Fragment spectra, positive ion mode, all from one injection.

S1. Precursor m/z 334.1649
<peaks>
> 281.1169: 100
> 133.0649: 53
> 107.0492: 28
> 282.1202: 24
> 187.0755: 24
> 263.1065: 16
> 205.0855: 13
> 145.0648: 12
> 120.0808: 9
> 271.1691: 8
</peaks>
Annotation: Likely formula C18H20O5 ([M+NH4]+, ion C18H24NO5+). Retention 2.8 min.
Peaks:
- 107.0492: C7H7O+
- 133.0649: C9H9O+
- 145.0648: C10H9O+
- 187.0755: C12H11O2+
- 205.0855: C12H13O3+
- 263.1065: C18H15O2+ (loss of H9NO3)
- 281.1169: C18H17O3+ (loss of 2 H2O + NH3)

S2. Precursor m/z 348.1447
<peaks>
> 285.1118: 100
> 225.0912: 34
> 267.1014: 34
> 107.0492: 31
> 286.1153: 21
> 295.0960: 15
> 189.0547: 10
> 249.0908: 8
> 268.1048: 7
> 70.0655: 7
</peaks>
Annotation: Likely formula C18H18O6 ([M+NH4]+, ion C18H22NO6+). Retention 2.8 min.
Peaks:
- 107.0492: C7H7O+
- 189.0547: C11H9O3+
- 225.0912: C15H13O2+
- 249.0908: C17H13O2+ (loss of CH9NO4)
- 267.1014: C17H15O3+ (loss of CH7NO3)
- 285.1118: C17H17O4+ (loss of CH5NO2)
- 295.0960: C18H15O4+ (loss of 2 H2O + NH3)

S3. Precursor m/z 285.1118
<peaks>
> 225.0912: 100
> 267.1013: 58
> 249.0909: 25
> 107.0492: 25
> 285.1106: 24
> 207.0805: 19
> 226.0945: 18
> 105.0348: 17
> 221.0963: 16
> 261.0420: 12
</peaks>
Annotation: Composition C17H17O4+; not identified further. Retention 2.8 min.
Peaks:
- 107.0492: C7H7O+
- 207.0805: C15H11O+ (loss of C2H6O3)
- 221.0963: C16H13O+ (loss of CH2O2 + H2O)
- 225.0912: C15H13O2+ (loss of C2H4O2)
- 249.0909: C17H13O2+ (loss of 2 H2O)
- 267.1013: C17H15O3+ (loss of H2O)
- 285.1106: precursor

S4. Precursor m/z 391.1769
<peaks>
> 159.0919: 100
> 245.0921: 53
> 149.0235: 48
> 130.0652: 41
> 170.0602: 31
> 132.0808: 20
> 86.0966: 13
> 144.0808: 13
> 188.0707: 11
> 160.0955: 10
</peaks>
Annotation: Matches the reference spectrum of H-trp-trp-oh. Formula C22H22N4O3, ion [M+H]+, structure NC(Cc1c[nH]c2ccccc12)C(=O)NC(Cc1c[nH]c2ccccc12)C(=O)O. Compound class: Organic acids and derivatives > Carboxylic acids and derivatives. Retention 2.8 min.
Peaks:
- 86.0966: C5H12N+
- 130.0652: C9H8N+ indolylmethyl (quinolinium)
- 132.0808: C9H10N+ (piece *Cc1c[nH]c2ccccc12)
- 144.0808: C10H10N+
- 149.0235: C8H5O3+
- 159.0919: C10H11N2+ tryptophan immonium
- 170.0602: C11H8NO+
- 188.0707: C11H10NO2+ (piece *C(Cc1c[nH]c2ccccc12)C(=O)O)
- 245.0921: C13H13N2O3+

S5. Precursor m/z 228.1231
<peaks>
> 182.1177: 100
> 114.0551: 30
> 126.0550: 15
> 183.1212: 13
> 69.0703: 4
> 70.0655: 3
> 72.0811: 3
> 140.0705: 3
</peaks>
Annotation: Likely formula C11H17NO4 ([M+H]+, ion C11H18NO4+). Class: Carboxylic acids and derivatives. Retention 2.8 min.
Structure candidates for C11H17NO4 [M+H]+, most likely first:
- 2-(2,6-dioxopiperidin-1-yl)-4-methylpentanoic acid, CC(C)CC(C(=O)O)N1C(=O)CCCC1=O: 0.15
- 2-(2,6-dioxopiperidin-1-yl)-3-methylpentanoic acid, CCC(C)C(C(=O)O)N1C(=O)CCCC1=O: 0.14
- 2-(2,6-dioxopiperidin-1-yl)hexanoic acid, CCCCC(C(=O)O)N1C(=O)CCCC1=O: 0.08
- other: 0.63
Peaks:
- 114.0551: C5H8NO2+
- 126.0550: C6H8NO2+
- 182.1177: C10H16NO2+ (loss of CH2O2)

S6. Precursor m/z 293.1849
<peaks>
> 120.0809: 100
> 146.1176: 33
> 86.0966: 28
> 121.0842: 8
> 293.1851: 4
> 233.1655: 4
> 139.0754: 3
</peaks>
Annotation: Likely formula C16H24N2O3 ([M+H]+, ion C16H25N2O3+). Class: Carboxylic acids and derivatives. Retention 2.8 min.
Structure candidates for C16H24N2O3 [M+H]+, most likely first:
- COC(=O)C(CC(C)C)NC(=O)C(N)Cc1ccccc1: 0.46
- COC(=O)C(Cc1ccccc1)NC(=O)C(N)CC(C)C: 0.07
- CCC(C)C(NC(=O)C(N)Cc1ccccc1)C(=O)OC (in silico): 0.03
- other: 0.44
Peaks:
- 86.0966: C5H12N+
- 120.0809: C8H10N+
- 146.1176: C7H16NO2+
- 293.1851: precursor

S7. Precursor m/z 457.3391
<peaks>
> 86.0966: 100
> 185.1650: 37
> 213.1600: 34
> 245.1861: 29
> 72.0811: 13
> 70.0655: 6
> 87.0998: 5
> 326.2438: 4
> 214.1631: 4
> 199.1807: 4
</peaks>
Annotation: Likely formula C23H44N4O5 ([M+H]+, ion C23H45N4O5+). Retention 2.9 min.
Peaks:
- 70.0655: C4H8N+
- 72.0811: C4H10N+
- 86.0966: C5H12N+
- 185.1650: C10H21N2O+
- 213.1600: C11H21N2O2+
- 245.1861: C12H25N2O3+
- 326.2438: C17H32N3O3+

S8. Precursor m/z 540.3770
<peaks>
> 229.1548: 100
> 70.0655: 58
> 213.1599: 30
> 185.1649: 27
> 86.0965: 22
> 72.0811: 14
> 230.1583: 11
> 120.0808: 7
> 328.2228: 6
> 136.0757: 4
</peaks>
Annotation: Likely formula C27H49N5O6 ([M+H]+, ion C27H50N5O6+). Retention 2.9 min.
Peaks:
- 70.0655: C4H8N+
- 72.0811: C4H10N+
- 86.0965: C5H12N+
- 120.0808: C8H10N+
- 136.0757: C8H10NO+
- 185.1649: C10H21N2O+
- 213.1599: C11H21N2O2+
- 229.1548: C11H21N2O3+
- 328.2228: C16H30N3O4+

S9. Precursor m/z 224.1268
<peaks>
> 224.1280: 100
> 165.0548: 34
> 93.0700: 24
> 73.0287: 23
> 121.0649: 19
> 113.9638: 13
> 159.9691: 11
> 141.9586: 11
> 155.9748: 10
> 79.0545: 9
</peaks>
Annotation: Composition C12H18NO3+; not identified further. Retention 2.9 min.
Peaks:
- 73.0287: C3H5O2+
- 79.0545: C6H7+
- 93.0700: C7H9+
- 121.0649: C8H9O+
- 165.0548: C9H9O3+ (loss of C3H9N)
- 224.1280: precursor

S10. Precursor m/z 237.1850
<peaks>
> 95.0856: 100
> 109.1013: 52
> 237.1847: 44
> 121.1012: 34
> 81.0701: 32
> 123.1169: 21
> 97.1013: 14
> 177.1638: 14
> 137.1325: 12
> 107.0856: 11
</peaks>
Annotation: Likely formula C15H24O2 ([M+H]+, ion C15H25O2+). Retention 2.9 min.
Peaks:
- 81.0701: C6H9+
- 95.0856: C7H11+
- 97.1013: C7H13+
- 107.0856: C8H11+
- 109.1013: C8H13+
- 121.1012: C9H13+
- 123.1169: C9H15+
- 137.1325: C10H17+
- 177.1638: C13H21+ (loss of C2H4O2)
- 237.1847: precursor

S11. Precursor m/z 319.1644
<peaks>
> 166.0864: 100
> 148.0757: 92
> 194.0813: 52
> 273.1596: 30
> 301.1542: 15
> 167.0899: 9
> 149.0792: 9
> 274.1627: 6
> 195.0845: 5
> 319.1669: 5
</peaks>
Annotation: Likely formula C17H22N2O4 ([M+H]+, ion C17H23N2O4+). Retention 3.0 min.
Peaks:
- 148.0757: C9H10NO+
- 166.0864: C9H12NO2+
- 194.0813: C10H12NO3+
- 273.1596: C16H21N2O2+ (loss of CH2O2)
- 301.1542: C17H21N2O3+ (loss of H2O)
- 319.1669: precursor

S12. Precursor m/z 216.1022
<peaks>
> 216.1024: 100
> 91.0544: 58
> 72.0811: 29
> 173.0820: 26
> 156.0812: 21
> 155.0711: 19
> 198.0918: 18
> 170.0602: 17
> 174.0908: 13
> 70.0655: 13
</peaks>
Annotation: Composition C13H14NO2+; not identified further. Retention 3.0 min.
Peaks:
- 70.0655: C4H8N+
- 91.0544: C7H7+
- 156.0812: C11H10N+ (loss of C2H4O2)
- 170.0602: C11H8NO+ (loss of C2H6O)
- 174.0908: C11H12NO+ (loss of C2H2O)
- 198.0918: C13H12NO+ (loss of H2O)
- 216.1024: precursor

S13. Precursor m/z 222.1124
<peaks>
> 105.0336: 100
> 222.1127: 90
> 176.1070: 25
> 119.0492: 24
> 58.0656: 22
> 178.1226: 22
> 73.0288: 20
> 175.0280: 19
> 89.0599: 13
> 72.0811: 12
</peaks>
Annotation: Likely formula C12H15NO3 ([M+H]+, ion C12H16NO3+). Retention 3.0 min.
Peaks:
- 58.0656: C3H8N+
- 72.0811: C4H10N+
- 73.0288: C3H5O2+
- 105.0336: C7H5O+
- 119.0492: C8H7O+
- 176.1070: C11H14NO+ (loss of CH2O2)
- 178.1226: C11H16NO+ (loss of CO2)
- 222.1127: precursor

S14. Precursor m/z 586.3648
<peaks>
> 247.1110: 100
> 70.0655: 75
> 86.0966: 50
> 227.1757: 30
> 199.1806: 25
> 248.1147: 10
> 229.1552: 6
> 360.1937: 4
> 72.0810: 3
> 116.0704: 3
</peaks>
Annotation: Likely formula C28H51N5O6S ([M+H]+, ion C28H52N5O6S+). Class: Polypeptides. Retention 3.0 min.
Peaks:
- 70.0655: C4H8N+
- 86.0966: C5H12N+
- 199.1806: C11H23N2O+
- 227.1757: C12H23N2O2+
- 229.1552: C11H21N2O3+

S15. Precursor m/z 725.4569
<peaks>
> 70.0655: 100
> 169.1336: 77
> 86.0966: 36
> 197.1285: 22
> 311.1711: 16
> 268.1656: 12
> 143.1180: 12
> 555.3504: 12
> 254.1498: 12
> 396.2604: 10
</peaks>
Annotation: Likely formula C34H60N8O9 ([M+H]+, ion C34H61N8O9+). Retention 3.1 min.
Peaks:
- 70.0655: C4H8N+
- 86.0966: C5H12N+
- 143.1180: C7H15N2O+
- 169.1336: C9H17N2O+
- 197.1285: C10H17N2O2+
- 254.1498: C12H20N3O3+
- 268.1656: C13H22N3O3+

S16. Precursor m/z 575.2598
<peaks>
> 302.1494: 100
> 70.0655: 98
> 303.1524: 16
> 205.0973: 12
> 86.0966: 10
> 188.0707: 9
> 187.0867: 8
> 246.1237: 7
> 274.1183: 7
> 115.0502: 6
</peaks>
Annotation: Composition C30H35N6O6+; not identified further. Class: Polypeptides. Retention 3.1 min.
Peaks:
- 70.0655: C4H8N+
- 86.0966: C5H12N+
- 115.0502: C4H7N2O2+
- 187.0867: C11H11N2O+
- 188.0707: C11H10NO2+
- 205.0973: C11H13N2O2+
- 246.1237: C13H16N3O2+
- 274.1183: C14H16N3O3+
- 302.1494: C16H20N3O3+

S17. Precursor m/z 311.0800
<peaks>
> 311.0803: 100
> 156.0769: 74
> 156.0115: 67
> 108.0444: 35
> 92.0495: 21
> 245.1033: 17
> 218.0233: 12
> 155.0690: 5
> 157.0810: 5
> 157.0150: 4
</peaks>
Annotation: Neutral formula C12H14N4O4S ([M+H]+); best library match Sulfadimethoxine, SMILES c1(OC)nc(NS(=O)(=O)c2ccc(N)cc2)cc(OC)n1. Could also be Sulfadoxine (COc1ncnc(NS(=O)(=O)c2ccc(N)cc2)c1OC). Compound class: Benzenoids / Benzene and substituted derivatives. Retention 3.1 min.
Peaks:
- 92.0495: C6H6N+
- 108.0444: C6H6NO+
- 156.0115: C6H6NO2S+
- 156.0769: C6H10N3O2+
- 218.0233: C6H8N3O4S+ (loss of C6H7N)
- 245.1033: C12H13N4O2+ (loss of H2O2S)
- 311.0803: precursor

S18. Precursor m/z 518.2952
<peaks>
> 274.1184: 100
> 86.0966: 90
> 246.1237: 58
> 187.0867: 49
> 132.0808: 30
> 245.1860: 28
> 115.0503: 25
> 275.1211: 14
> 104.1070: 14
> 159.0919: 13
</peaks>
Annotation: Likely formula C26H39N5O6 ([M+H]+, ion C26H40N5O6+). Class: Polypeptides. Retention 3.1 min.
Peaks:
- 86.0966: C5H12N+
- 104.1070: C5H14NO+
- 115.0503: C4H7N2O2+
- 132.0808: C9H10N+
- 159.0919: C10H11N2+
- 187.0867: C11H11N2O+
- 245.1860: C12H25N2O3+
- 246.1237: C13H16N3O2+
- 274.1184: C14H16N3O3+

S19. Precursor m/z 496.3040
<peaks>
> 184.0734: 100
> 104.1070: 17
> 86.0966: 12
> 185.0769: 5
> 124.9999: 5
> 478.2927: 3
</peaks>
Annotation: [M+H]+ of PC 15:0, C23H46NO8P. Retention 3.2 min.
Peaks:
- 86.0966: C5H12N+
- 104.1070: C5H14NO+
- 124.9999: C2H6O4P+
- 184.0734: C5H15NO4P+

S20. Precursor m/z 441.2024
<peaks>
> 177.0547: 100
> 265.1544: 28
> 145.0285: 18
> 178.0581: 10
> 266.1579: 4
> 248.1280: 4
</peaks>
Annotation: Diferuloyl putrescine, C24H28N2O6, [M+H]+, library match (level 2). SMILES COc1cc(C=CC(=O)NCCCCNC(=O)C=Cc2ccc(O)c(OC)c2)ccc1O. Class: Benzenoids / Phenols. Retention 3.2 min.
Peaks:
- 145.0285: C9H5O2+
- 177.0547: C10H9O3+ feruloyl acylium
- 248.1280: C14H18NO3+ (piece *CCCCNC(=O)C=Cc1ccc(O)c(OC)c1)
- 265.1544: C14H21N2O3+ (piece *NCCCCNC(=O)C=Cc1ccc(O)c(OC)c1)

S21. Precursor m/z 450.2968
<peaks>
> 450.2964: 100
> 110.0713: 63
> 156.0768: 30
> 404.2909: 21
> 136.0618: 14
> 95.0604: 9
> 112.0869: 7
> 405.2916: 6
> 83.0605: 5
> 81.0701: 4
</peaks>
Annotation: Level 3: related to FA 18:2 amide of histidine, with +O2 (+31.9898 Da). (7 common, 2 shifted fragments) Likely C24H39N3O5, observed as [M+H]+. Treat the relationship as a lead only. Retention 3.3 min.
Peaks:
- 81.0701: C6H9+
- 83.0605: C4H7N2+
- 95.0604: C5H7N2+
- 110.0713: C5H8N3+
- 112.0869: C5H10N3+
- 156.0768: C6H10N3O2+
- 404.2909: C23H38N3O3+ (loss of CH2O2)
- 450.2964: precursor

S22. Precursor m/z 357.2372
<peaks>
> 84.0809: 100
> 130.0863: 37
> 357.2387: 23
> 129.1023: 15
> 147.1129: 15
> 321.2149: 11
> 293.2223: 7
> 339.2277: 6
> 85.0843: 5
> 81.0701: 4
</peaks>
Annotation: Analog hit: FA 12:2 amide of lysine | [M+H]+ | delta +31.9898 | +O2. 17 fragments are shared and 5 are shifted. Ion C18H33N2O5+, neutral C18H32N2O5. Most simply two more oxygens, position undetermined. The scaffold is a hypothesis. Retention 3.3 min.
Peaks:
- 81.0701: C6H9+
- 84.0809: C5H10N+
- 129.1023: C6H13N2O+
- 130.0863: C6H12NO2+
- 147.1129: C6H15N2O2+
- 339.2277: C18H31N2O4+ (loss of H2O)
- 357.2387: precursor

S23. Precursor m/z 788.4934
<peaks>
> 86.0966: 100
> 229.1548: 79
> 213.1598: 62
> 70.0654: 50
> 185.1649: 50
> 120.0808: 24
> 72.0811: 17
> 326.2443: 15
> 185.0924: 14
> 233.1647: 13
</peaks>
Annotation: Likely formula C40H65N7O9 ([M+H]+, ion C40H66N7O9+). Class: Polypeptides. Retention 3.4 min.
Peaks:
- 70.0654: C4H8N+
- 72.0811: C4H10N+
- 86.0966: C5H12N+
- 120.0808: C8H10N+
- 185.0924: C8H13N2O3+
- 185.1649: C10H21N2O+
- 213.1598: C11H21N2O2+
- 229.1548: C11H21N2O3+
- 233.1647: C14H21N2O+
- 326.2443: C17H32N3O3+

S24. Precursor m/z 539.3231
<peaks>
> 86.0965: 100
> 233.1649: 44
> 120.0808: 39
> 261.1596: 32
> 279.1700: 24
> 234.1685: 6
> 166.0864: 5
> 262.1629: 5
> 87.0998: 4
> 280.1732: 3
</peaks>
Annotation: Composition C30H43N4O5+; not identified further. Class: Polypeptides. Retention 3.4 min.
Peaks:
- 86.0965: C5H12N+
- 120.0808: C8H10N+
- 166.0864: C9H12NO2+
- 233.1649: C14H21N2O+
- 261.1596: C15H21N2O2+
- 279.1700: C15H23N2O3+

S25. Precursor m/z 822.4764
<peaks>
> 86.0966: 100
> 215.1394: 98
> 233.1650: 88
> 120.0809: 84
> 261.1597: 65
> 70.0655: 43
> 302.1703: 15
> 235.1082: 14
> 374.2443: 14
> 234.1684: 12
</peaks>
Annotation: Likely formula C43H63N7O9 ([M+H]+, ion C43H64N7O9+). Retention 3.4 min.
Peaks:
- 70.0655: C4H8N+
- 86.0966: C5H12N+
- 120.0809: C8H10N+
- 215.1394: C10H19N2O3+
- 233.1650: C14H21N2O+
- 235.1082: C12H15N2O3+
- 261.1597: C15H21N2O2+
- 302.1703: C13H24N3O5+
- 374.2443: C21H32N3O3+

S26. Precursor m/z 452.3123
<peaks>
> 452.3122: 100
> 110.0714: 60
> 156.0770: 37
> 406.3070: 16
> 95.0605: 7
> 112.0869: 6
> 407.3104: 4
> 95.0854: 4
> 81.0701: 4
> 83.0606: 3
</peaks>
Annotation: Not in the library, but it fragments like FA 18:2 amide of histidine offset by +34.0055 = +H2O2. 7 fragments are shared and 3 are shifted. So [M+H]+ of C24H41N3O5. Likely change: two hydroxyls across a double bond. The link is tentative. Retention 3.5 min.
Peaks:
- 81.0701: C6H9+
- 83.0606: C4H7N2+
- 95.0605: C5H7N2+
- 95.0854: C7H11+
- 110.0714: C5H8N3+
- 112.0869: C5H10N3+
- 156.0770: C6H10N3O2+
- 406.3070: C23H40N3O3+ (loss of CH2O2)
- 452.3122: precursor

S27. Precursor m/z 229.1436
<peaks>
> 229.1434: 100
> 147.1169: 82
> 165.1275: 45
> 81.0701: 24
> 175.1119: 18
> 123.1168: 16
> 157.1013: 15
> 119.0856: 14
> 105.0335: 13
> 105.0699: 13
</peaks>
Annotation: Tentative: FA 12:2;O2 (C12H20O4, [M+H]+). Compound class: fatty acid. Retention 3.5 min.
Peaks:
- 81.0701: C6H9+
- 105.0699: C8H9+
- 119.0856: C9H11+
- 123.1168: C9H15+
- 147.1169: C11H15+ (loss of CH6O4)
- 157.1013: C12H13+ (loss of H8O4)
- 165.1275: C11H17O+ (loss of CH2O2 + H2O)
- 175.1119: C12H15O+ (loss of 3 H2O)
- 229.1434: precursor

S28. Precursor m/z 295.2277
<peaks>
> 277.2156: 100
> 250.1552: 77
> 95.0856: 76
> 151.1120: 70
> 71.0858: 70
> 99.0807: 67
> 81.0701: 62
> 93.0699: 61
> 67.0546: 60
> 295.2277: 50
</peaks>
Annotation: Composition C18H31O3+; not identified further. Class: Fatty Acyls. Retention 3.5 min.
Peaks:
- 67.0546: C5H7+
- 71.0858: C5H11+
- 81.0701: C6H9+
- 93.0699: C7H9+
- 95.0856: C7H11+
- 99.0807: C6H11O+
- 151.1120: C10H15O+
- 277.2156: C18H29O2+ (loss of H2O)
- 295.2277: precursor

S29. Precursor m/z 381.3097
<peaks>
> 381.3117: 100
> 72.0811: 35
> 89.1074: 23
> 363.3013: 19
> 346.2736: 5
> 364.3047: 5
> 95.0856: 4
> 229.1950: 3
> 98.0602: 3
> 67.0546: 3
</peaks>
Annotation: Likely formula C22H40N2O3 ([M+H]+, ion C22H41N2O3+). Retention 3.5 min.
Structure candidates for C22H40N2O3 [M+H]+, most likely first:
- CCCCCC(O)C=CC1CCC(=O)C1CCCCC(=O)NCCCCN (in silico): 0.11
- other: 0.89
Peaks:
- 67.0546: C5H7+
- 72.0811: C4H10N+
- 89.1074: C4H13N2+
- 95.0856: C7H11+
- 98.0602: C5H8NO+
- 346.2736: C22H36NO2+ (loss of H2O + NH3)
- 363.3013: C22H39N2O2+ (loss of H2O)
- 381.3117: precursor

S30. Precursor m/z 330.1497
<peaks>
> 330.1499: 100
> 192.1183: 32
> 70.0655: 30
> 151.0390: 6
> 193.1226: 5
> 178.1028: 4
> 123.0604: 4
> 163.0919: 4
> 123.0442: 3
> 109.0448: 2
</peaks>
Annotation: [M+H]+ of Paroxetine (C19H20FNO3); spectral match. Fc1ccc(C2CCNCC2COc2ccc3c(c2)OCO3)cc1. (Organoheterocyclic compounds / Piperidines). Retention 3.6 min.
Peaks:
- 70.0655: C4H8N+
- 109.0448: C7H6F+ fluorobenzyl
- 123.0442: C7H7O2+ (piece *c1ccc2c(c1)OCO2)
- 123.0604: C8H8F+
- 151.0390: C8H7O3+ (piece *COc1ccc2c(c1)OCO2)
- 163.0919: C11H12F+
- 178.1028: C11H13FN+ (piece *C1CNCCC1c1ccc(F)cc1)
- 192.1183: C12H15FN+ (piece *CC1CNCCC1c1ccc(F)cc1)
- 330.1499: precursor

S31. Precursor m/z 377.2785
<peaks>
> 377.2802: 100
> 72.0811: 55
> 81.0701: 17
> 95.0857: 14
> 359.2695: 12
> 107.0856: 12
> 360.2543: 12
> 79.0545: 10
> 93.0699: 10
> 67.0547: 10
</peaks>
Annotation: Tentative composition C22H37N2O3+. Retention 3.6 min.
Peaks:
- 67.0547: C5H7+
- 72.0811: C4H10N+
- 79.0545: C6H7+
- 81.0701: C6H9+
- 93.0699: C7H9+
- 95.0857: C7H11+
- 107.0856: C8H11+
- 359.2695: C22H35N2O2+ (loss of H2O)
- 360.2543: C22H34NO3+ (loss of NH3)
- 377.2802: precursor

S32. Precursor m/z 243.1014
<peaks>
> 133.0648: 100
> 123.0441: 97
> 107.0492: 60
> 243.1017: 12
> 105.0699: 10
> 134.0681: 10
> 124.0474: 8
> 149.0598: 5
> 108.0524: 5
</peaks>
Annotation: C15H14O3, seen as [M+H]+. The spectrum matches Equol, Oc1ccc(C2COc3cc(O)ccc3C2)cc1 (MSI level 2). Compound class: Isoflavonoids. Retention 3.6 min.
Peaks:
- 105.0699: C8H9+
- 107.0492: C7H7O+ hydroxybenzyl
- 123.0441: C7H7O2+
- 133.0648: C9H9O+
- 149.0598: C9H9O2+ (piece *C1COc2cc(O)ccc2C1)
- 243.1017: precursor

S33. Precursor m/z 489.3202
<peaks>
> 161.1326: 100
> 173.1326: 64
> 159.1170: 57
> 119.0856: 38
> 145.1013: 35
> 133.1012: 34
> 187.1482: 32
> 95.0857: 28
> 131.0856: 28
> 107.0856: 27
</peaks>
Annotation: Level 3: related to the [M+H-H2O]+ ion of Arjungenin, CC1(C)CCC2(C(=O)O)CCC3(C)C(=CCC4C5(C)CC(O)C(O)C(C)(CO)C5CCC43C)C2C1O, with +O -CH2 (+1.9793 Da). 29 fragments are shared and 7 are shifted. Ion formula C29H45O6+. The scaffold is a hypothesis. Retention 3.6 min.
Peaks:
- 95.0857: C7H11+
- 119.0856: C9H11+
- 131.0856: C10H11+
- 133.1012: C10H13+
- 145.1013: C11H13+
- 159.1170: C12H15+
- 161.1326: C12H17+
- 173.1326: C13H17+
- 187.1482: C14H19+

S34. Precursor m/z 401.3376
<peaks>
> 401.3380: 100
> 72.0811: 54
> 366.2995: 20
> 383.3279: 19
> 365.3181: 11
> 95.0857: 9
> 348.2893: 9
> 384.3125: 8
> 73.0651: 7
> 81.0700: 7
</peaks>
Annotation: Likely formula C22H44N2O4 ([M+H]+, ion C22H45N2O4+). Retention 3.6 min.
Peaks:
- 72.0811: C4H10N+
- 73.0651: C4H9O+
- 81.0700: C6H9+
- 95.0857: C7H11+
- 348.2893: C22H38NO2+ (loss of 2 H2O + NH3)
- 365.3181: C22H41N2O2+ (loss of 2 H2O)
- 366.2995: C22H40NO3+ (loss of H2O + NH3)
- 383.3279: C22H43N2O3+ (loss of H2O)
- 384.3125: C22H42NO4+ (loss of NH3)
- 401.3380: precursor

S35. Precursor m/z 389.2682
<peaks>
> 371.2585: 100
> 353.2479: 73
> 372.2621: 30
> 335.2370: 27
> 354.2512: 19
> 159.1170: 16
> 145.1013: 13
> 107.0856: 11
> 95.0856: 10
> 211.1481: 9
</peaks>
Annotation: Composition C24H37O4+; not identified further. Class: Steroids and steroid derivatives. Retention 3.6 min.
Structure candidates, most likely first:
- 3beta-Hydroxy-11-oxo-5beta-chol-8-en-24-oic Acid, CC(CCC(=O)O)C1CCC2C3=C(C(=O)CC21C)C1(C)CCC(O)CC1CC3 as [M+H]+: 0.04
- 3,12-Diketocholanic acid, CC(CCC(=O)O)C1CCC2C3CCC4CC(=O)CCC4(C)C3CC(=O)C12C as [M+H]+: 0.04
- 3beta,7alpha,12alpha-Trihydroxychol-5-en-24-oic Acid, CC(CCC(=O)O)C1CCC2C3C(O)C=C4CC(O)CCC4(C)C3CC(O)C12C as [M+H-H2O]+: 0.03
- other: 0.89
Peaks:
- 95.0856: C7H11+
- 107.0856: C8H11+
- 145.1013: C11H13+
- 159.1170: C12H15+
- 211.1481: C16H19+
- 335.2370: C24H31O+ (loss of 3 H2O)
- 353.2479: C24H33O2+ (loss of 2 H2O)
- 371.2585: C24H35O3+ (loss of H2O)

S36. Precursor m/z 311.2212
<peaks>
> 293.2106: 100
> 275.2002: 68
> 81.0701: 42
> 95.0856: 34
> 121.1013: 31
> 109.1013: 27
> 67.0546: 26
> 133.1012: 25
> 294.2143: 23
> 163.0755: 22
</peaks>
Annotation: Composition C18H31O4+; not identified further. Class: Fatty Acyls. Retention 3.7 min.
Peaks:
- 67.0546: C5H7+
- 81.0701: C6H9+
- 95.0856: C7H11+
- 109.1013: C8H13+
- 121.1013: C9H13+
- 133.1012: C10H13+
- 163.0755: C10H11O2+
- 275.2002: C18H27O2+ (loss of 2 H2O)
- 293.2106: C18H29O3+ (loss of H2O)

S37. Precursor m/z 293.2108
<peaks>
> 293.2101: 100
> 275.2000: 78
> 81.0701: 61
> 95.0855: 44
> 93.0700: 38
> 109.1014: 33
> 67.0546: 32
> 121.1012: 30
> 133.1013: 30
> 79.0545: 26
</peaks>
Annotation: Composition C18H29O3+; not identified further. Class: Fatty Acyls. Retention 3.7 min.
Peaks:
- 67.0546: C5H7+
- 79.0545: C6H7+
- 81.0701: C6H9+
- 93.0700: C7H9+
- 95.0855: C7H11+
- 109.1014: C8H13+
- 121.1012: C9H13+
- 133.1013: C10H13+
- 275.2000: C18H27O2+ (loss of H2O)
- 293.2101: precursor

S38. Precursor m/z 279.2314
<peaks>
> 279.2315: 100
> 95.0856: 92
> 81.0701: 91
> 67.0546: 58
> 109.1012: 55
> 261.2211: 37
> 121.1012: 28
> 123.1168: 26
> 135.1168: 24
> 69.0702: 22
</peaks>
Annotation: Composition C18H31O2+; not identified further. Class: Fatty Acyls. Retention 3.8 min.
Peaks:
- 67.0546: C5H7+
- 69.0702: C5H9+
- 81.0701: C6H9+
- 95.0856: C7H11+
- 109.1012: C8H13+
- 121.1012: C9H13+
- 123.1168: C9H15+
- 135.1168: C10H15+
- 261.2211: C18H29O+ (loss of H2O)
- 279.2315: precursor

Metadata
Sample origin: Mus musculus
Acquired on: QExactive
Material: feces
Time: 1 week
Strain: DBA/2J
Data set: Mouse Paroxetine administration
MassIVE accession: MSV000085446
